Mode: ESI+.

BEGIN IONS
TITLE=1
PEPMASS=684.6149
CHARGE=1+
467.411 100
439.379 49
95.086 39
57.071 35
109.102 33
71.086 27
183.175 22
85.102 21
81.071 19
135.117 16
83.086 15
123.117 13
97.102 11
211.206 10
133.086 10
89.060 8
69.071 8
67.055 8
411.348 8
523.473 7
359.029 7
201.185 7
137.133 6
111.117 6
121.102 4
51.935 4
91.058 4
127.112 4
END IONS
Lipid: TG 38:0 (C41H78O6, [M+NH4]+). RT 16.0 min. CE 27.5.
Peak assignments: 57.071 C4H9+; 67.055 C5H7+; 69.071 C5H9+; 71.086 C5H11+; 81.071 C6H9+; 83.086 C6H11+; 85.102 C6H13+; 95.086 C7H11+; 97.102 C7H13+; 109.102 C8H13+; 111.117 C8H15+; 183.175 C12H23O+; 201.185 C12H25O2+; 211.206 C14H27O+; 411.348 C25H47O4+; 439.379 C27H51O4+; 467.411 C29H55O4+; 523.473 C33H63O4+ (loss of C8H19NO2)

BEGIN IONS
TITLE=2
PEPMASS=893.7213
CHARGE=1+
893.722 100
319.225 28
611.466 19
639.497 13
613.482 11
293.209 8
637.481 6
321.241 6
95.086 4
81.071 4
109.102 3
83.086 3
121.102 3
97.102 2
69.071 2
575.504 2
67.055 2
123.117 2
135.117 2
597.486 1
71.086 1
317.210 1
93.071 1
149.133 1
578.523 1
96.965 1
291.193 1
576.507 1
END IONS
Tentative composition C55H98NaO7+. RT 16.0 min. CE 27.5.
Peak assignments: 67.055 C5H7+; 69.071 C5H9+; 71.086 C5H11+; 81.071 C6H9+; 83.086 C6H11+; 93.071 C7H9+; 95.086 C7H11+; 97.102 C7H13+; 109.102 C8H13+; 293.209 C16H30NaO3+; 317.210 C18H30NaO3+; 319.225 C18H32NaO3+; 321.241 C18H34NaO3+; 597.486 C37H66NaO4+; 611.466 C37H64NaO5+; 613.482 C37H66NaO5+; 637.481 C39H66NaO5+; 639.497 C39H68NaO5+; 893.722 precursor

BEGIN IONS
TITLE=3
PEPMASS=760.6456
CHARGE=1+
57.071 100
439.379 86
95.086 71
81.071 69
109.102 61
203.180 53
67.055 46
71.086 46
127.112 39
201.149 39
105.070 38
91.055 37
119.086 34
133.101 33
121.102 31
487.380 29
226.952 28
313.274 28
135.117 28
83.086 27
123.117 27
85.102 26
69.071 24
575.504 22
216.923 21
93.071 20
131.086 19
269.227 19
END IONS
C47H86NO6+; most likely C47H82O6 as [M+NH4]+. No structure assigned. Class: Glycerolipids. (p = 0.94). RT 16.1 min. CE 27.5.
Peak assignments: 57.071 C4H9+; 67.055 C5H7+; 69.071 C5H9+; 71.086 C5H11+; 81.071 C6H9+; 83.086 C6H11+; 85.102 C6H13+; 91.055 C7H7+; 93.071 C7H9+; 95.086 C7H11+; 105.070 C8H9+; 109.102 C8H13+; 119.086 C9H11+; 127.112 C8H15O+; 131.086 C10H11+; 133.101 C10H13+; 201.149 C11H21O3+; 203.180 C15H23+; 269.227 C20H29+; 313.274 C19H37O3+; 439.379 C27H51O4+; 487.380 C31H51O4+

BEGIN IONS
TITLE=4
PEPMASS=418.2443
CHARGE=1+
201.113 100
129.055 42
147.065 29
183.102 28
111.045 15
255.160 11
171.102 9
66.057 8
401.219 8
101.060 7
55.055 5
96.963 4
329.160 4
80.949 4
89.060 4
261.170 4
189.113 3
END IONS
Ion formula C20H36NO8+; adduct and structure open. (p = 1.00). RT 16.1 min. CE 27.5.
Peak assignments: 55.055 C4H7+; 101.060 C5H9O2+; 111.045 C6H7O2+; 129.055 C6H9O3+; 147.065 C6H11O4+; 171.102 C9H15O3+; 183.102 C10H15O3+; 201.113 C10H17O4+; 255.160 C14H23O4+ (loss of C6H13NO4); 401.219 C20H33O8+ (loss of NH3)

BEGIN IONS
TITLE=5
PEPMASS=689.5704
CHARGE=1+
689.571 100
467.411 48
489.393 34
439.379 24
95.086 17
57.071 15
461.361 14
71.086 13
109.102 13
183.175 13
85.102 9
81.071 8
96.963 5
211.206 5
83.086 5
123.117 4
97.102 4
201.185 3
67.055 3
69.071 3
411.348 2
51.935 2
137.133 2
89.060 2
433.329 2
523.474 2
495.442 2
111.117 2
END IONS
Tentative composition C41H78NaO6+. RT 16.1 min. CE 27.5.
Peak assignments: 57.071 C4H9+; 67.055 C5H7+; 69.071 C5H9+; 71.086 C5H11+; 81.071 C6H9+; 83.086 C6H11+; 85.102 C6H13+; 95.086 C7H11+; 97.102 C7H13+; 109.102 C8H13+; 183.175 C12H23O+; 201.185 C12H25O2+; 211.206 C14H27O+; 461.361 C27H50NaO4+; 489.393 C29H54NaO4+; 689.571 precursor

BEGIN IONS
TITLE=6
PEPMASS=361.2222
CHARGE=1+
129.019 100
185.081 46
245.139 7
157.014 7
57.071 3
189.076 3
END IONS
Level 2: Tributyl citrate | C18H32O7 | [M+H]+ | CCCCOC(=O)CC(O)(CC(=O)OCCCC)C(=O)OCCCC. RT 16.0 min. CE 27.5.
Peak assignments: 57.071 C4H9+ (piece *CCCC); 129.019 C5H5O4+; 157.014 C6H5O5+; 185.081 C9H13O4+ (loss of C9H20O3)

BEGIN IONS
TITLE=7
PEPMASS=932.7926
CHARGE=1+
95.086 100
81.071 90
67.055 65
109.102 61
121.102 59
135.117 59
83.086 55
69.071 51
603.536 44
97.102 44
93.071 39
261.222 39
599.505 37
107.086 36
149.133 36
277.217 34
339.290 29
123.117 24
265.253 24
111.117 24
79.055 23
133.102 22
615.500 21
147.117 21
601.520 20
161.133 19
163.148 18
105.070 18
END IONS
Tentative composition C57H106NO8+. RT 16.1 min. CE 27.5.
Peak assignments: 67.055 C5H7+; 69.071 C5H9+; 79.055 C6H7+; 81.071 C6H9+; 83.086 C6H11+; 93.071 C7H9+; 95.086 C7H11+; 97.102 C7H13+; 105.070 C8H9+; 107.086 C8H11+; 109.102 C8H13+; 111.117 C8H15+; 133.102 C10H13+; 147.117 C11H15+; 161.133 C12H17+; 163.148 C12H19+; 261.222 C18H29O+; 265.253 C18H33O+; 277.217 C18H29O2+; 339.290 C21H39O3+; 599.505 C39H67O4+; 601.520 C39H69O4+; 603.536 C39H71O4+; 615.500 C39H67O5+

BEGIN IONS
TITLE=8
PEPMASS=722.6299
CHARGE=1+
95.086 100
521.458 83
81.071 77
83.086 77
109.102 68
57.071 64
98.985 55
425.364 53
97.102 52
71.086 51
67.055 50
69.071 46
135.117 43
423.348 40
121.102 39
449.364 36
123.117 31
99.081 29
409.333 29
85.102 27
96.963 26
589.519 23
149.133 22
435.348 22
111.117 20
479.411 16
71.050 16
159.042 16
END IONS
Level 3: TG 41:2 | C44H80O6 | [M+NH4]+. RT 16.1 min. CE 27.5.
Peak assignments: 57.071 C4H9+; 67.055 C5H7+; 69.071 C5H9+; 71.050 C4H7O+; 71.086 C5H11+; 81.071 C6H9+; 83.086 C6H11+; 85.102 C6H13+; 95.086 C7H11+; 97.102 C7H13+; 99.081 C6H11O+; 109.102 C8H13+; 111.117 C8H15+; 409.333 C25H45O4+; 423.348 C26H47O4+; 425.364 C26H49O4+; 435.348 C27H47O4+; 449.364 C28H49O4+; 479.411 C30H55O4+; 521.458 C33H61O4+

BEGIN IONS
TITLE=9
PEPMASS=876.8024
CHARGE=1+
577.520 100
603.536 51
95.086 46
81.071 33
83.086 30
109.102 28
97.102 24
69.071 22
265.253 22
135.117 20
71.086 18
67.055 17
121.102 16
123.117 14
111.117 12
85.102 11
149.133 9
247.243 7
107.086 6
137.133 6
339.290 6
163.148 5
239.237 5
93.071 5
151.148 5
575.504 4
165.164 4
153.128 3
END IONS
[M+NH4]+ of TG 52:2, C55H102O6 (rule-based lipid annotation). RT 16.1 min. CE 27.5.
Peak assignments: 67.055 C5H7+; 69.071 C5H9+; 71.086 C5H11+; 81.071 C6H9+; 83.086 C6H11+; 85.102 C6H13+; 93.071 C7H9+; 95.086 C7H11+; 97.102 C7H13+; 107.086 C8H11+; 109.102 C8H13+; 111.117 C8H15+; 151.148 C11H19+; 163.148 C12H19+; 239.237 C16H31O+; 247.243 C18H31+; 265.253 C18H33O+; 575.504 C37H67O4+; 577.520 C37H69O4+; 603.536 C39H71O4+

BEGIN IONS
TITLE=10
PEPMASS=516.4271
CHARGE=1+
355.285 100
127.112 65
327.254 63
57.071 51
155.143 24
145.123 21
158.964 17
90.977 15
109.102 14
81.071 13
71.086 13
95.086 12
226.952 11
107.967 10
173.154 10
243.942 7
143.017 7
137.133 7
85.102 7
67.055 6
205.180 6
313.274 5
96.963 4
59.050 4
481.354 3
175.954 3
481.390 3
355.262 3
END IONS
C29H58NO6+; most likely C29H54O6 as [M+NH4]+. No structure assigned. Class: Glycerolipids. (p = 0.98). RT 16.1 min. CE 27.5.
Peak assignments: 57.071 C4H9+; 67.055 C5H7+; 71.086 C5H11+; 81.071 C6H9+; 85.102 C6H13+; 95.086 C7H11+; 109.102 C8H13+; 127.112 C8H15O+; 145.123 C8H17O2+; 155.143 C10H19O+; 173.154 C10H21O2+; 205.180 C11H25O3+; 313.274 C19H37O3+; 327.254 C19H35O4+ (loss of C10H23NO2); 355.285 C21H39O4+ (loss of C8H19NO2)

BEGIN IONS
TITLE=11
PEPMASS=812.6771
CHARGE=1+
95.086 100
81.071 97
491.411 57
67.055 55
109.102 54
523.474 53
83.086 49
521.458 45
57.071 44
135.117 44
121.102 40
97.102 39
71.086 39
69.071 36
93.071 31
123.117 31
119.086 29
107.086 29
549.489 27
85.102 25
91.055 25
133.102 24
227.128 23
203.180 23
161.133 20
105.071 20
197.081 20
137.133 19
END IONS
C51H90NO6+; most likely C51H86O6 as [M+NH4]+. No structure assigned. Class: Glycerolipids. (p = 0.91). RT 16.1 min. CE 27.5.
Peak assignments: 57.071 C4H9+; 67.055 C5H7+; 69.071 C5H9+; 71.086 C5H11+; 81.071 C6H9+; 83.086 C6H11+; 85.102 C6H13+; 91.055 C7H7+; 93.071 C7H9+; 95.086 C7H11+; 97.102 C7H13+; 105.071 C8H9+; 107.086 C8H11+; 109.102 C8H13+; 119.086 C9H11+; 133.102 C10H13+; 161.133 C12H17+; 197.081 C10H13O4+; 203.180 C15H23+; 227.128 C12H19O4+; 491.411 C31H55O4+; 521.458 C33H61O4+; 523.474 C33H63O4+; 549.489 C35H65O4+

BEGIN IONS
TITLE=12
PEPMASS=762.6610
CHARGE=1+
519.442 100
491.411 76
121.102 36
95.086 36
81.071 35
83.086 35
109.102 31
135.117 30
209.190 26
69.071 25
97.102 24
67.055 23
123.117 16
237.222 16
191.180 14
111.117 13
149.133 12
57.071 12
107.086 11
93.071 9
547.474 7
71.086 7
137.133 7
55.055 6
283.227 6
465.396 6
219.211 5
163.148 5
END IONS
Level 3: TG 44:3 | C47H84O6 | [M+NH4]+. Only the total of carbons and double bonds is known. RT 16.0 min. CE 27.5.
Peak assignments: 55.055 C4H7+; 57.071 C4H9+; 67.055 C5H7+; 69.071 C5H9+; 71.086 C5H11+; 81.071 C6H9+; 83.086 C6H11+; 93.071 C7H9+; 95.086 C7H11+; 97.102 C7H13+; 107.086 C8H11+; 109.102 C8H13+; 111.117 C8H15+; 163.148 C12H19+; 191.180 C14H23+; 209.190 C14H25O+; 219.211 C16H27+; 237.222 C16H29O+; 283.227 C17H31O3+; 465.396 C29H53O4+; 491.411 C31H55O4+; 519.442 C33H59O4+; 547.474 C35H63O4+

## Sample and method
Source: Homo sapiens
Instrument: Thermo Q Exactive Orbitrap
Material: adipose tissue
Extract: hexane phase (neutral lipids)
Clinical group: healthy
This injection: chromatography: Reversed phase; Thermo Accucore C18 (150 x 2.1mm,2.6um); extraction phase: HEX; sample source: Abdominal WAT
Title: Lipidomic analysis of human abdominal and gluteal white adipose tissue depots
